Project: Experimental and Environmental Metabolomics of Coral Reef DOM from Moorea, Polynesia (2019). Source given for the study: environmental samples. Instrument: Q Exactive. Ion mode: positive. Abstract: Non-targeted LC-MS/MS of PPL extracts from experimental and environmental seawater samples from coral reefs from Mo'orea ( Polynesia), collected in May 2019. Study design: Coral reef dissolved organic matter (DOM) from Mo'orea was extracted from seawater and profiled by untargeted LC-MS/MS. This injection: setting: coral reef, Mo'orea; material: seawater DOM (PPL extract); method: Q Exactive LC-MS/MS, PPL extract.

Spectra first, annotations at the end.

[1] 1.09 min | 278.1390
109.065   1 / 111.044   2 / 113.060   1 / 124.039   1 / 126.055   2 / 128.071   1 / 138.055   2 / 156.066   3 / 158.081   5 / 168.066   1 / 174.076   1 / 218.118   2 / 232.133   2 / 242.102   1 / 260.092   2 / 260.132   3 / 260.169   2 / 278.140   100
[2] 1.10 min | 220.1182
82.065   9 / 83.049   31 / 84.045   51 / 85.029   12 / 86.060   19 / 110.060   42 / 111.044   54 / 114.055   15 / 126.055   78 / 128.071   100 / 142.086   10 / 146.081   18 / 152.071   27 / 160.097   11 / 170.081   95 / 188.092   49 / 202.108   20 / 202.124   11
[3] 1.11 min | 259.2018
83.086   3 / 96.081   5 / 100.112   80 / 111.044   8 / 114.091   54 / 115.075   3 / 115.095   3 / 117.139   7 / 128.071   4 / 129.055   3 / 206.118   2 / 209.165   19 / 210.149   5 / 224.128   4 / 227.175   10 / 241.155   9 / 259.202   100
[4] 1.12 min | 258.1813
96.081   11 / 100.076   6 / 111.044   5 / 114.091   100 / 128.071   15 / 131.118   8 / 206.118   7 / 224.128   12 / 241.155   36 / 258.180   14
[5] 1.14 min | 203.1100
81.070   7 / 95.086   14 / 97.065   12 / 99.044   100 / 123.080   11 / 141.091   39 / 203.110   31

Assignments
1 (278.1390): Composition C15H20NO4+; not identified further. Confidence 1.00.
Peak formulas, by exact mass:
- 109.065 C7H9O+ (C8H11NO3 lost)
- 111.044 C6H7O2+ (C9H13NO2 lost)
- 113.060 C6H9O2+ (C9H11NO2 lost)
- 124.039 C6H6NO2+ (C9H14O2 lost)
- 126.055 C6H8NO2+ (C9H12O2 lost)
- 128.071 C6H10NO2+ (C9H10O2 lost)
- 138.055 C7H8NO2+ (C8H12O2 lost)
- 156.066 C7H10NO3+ (C8H10O lost)
- 158.081 C7H12NO3+ (C8H8O lost)
- 168.066 C8H10NO3+ (C7H10O lost)
- 174.076 C7H12NO4+ (C8H8 lost)
- 218.118 C13H16NO2+ (C2H4O2 lost)
- 232.133 C14H18NO2+ (CH2O2 lost)
- 278.140 precursor
2 (220.1182): Ion C9H18NO5+, likely [M+H]+ of C9H17NO5; structure open.
Peak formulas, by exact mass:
- 82.065 C5H8N+ (C4H10O5 lost)
- 83.049 C5H7O+ (C4H11NO4 lost)
- 84.045 C4H6NO+ (C5H12O4 lost)
- 85.029 C4H5O2+ (C5H13NO3 lost)
- 86.060 C4H8NO+ (C5H10O4 lost)
- 110.060 C6H8NO+ (C3H10O4 lost)
- 111.044 C6H7O2+ (C3H11NO3 lost)
- 114.055 C5H8NO2+ (C4H10O3 lost)
- 126.055 C6H8NO2+ (C3H10O3 lost)
- 128.071 C6H10NO2+ (C3H8O3 lost)
- 142.086 C7H12NO2+ (C2H6O3 lost)
- 146.081 C6H12NO3+ (C3H6O2 lost)
- 152.071 C8H10NO2+ (CH8O3 lost)
- 160.097 C7H14NO3+ (C2H4O2 lost)
- 170.081 C8H12NO3+ (CH6O2 lost)
- 188.092 C8H14NO4+ (CH4O lost)
- 202.108 C9H16NO4+ (H2O lost)
3 (259.2018): Ion C13H27N2O3+, likely [M+H]+ of C13H26N2O3; structure open. Likely class: Fatty Acyls. Confidence 0.96.
Peak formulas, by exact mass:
- 96.081 C6H10N+ (C7H17NO3 lost)
- 100.112 C6H14N+ (C7H13NO3 lost)
- 111.044 C6H7O2+ (C7H20N2O lost)
- 114.091 C6H12NO+ (C7H15NO2 lost)
- 117.139 C6H17N2+ (C7H10O3 lost)
- 128.071 C6H10NO2+ (C7H17NO lost)
- 129.055 C6H9O3+ (C7H18N2 lost)
- 209.165 C12H21N2O+ (CH6O2 lost)
- 210.149 C12H20NO2+ (CH7NO lost)
- 227.175 C12H23N2O2+ (CH4O lost)
- 259.202 precursor
4 (258.1813): Ion C12H24N3O3+, likely [M+H]+ of C12H23N3O3; structure open. Likely class: Fatty Acyls.
Peak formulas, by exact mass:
- 96.081 C6H10N+ (C6H14N2O3 lost)
- 100.076 C5H10NO+ (C7H14N2O2 lost)
- 111.044 C6H7O2+ (C6H17N3O lost)
- 114.091 C6H12NO+ (C6H12N2O2 lost)
- 128.071 C6H10NO2+ (C6H14N2O lost)
- 131.118 C6H15N2O+ (C6H9NO2 lost)
- 241.155 C12H21N2O3+ (NH3 lost)
- 258.180 precursor
Candidates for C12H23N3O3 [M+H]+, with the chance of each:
- NC(=O)CCCCCNC(=O)CCCCC(N)=O (in silico): 18%
- something else: 82%
5 (203.1100): Best ion formula, uncertain: C10H19O2S+.
Peak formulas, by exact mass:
- 81.070 C6H9+ (C4H10O2S lost)
- 95.086 C7H11+ (C3H8O2S lost)
- 97.065 C6H9O+ (C4H10OS lost)
- 99.044 C5H7O2+ (C5H12S lost)
- 123.080 C8H11O+ (C2H8OS lost)
- 141.091 C8H13O2+ (C2H6S lost)
- 203.110 precursor
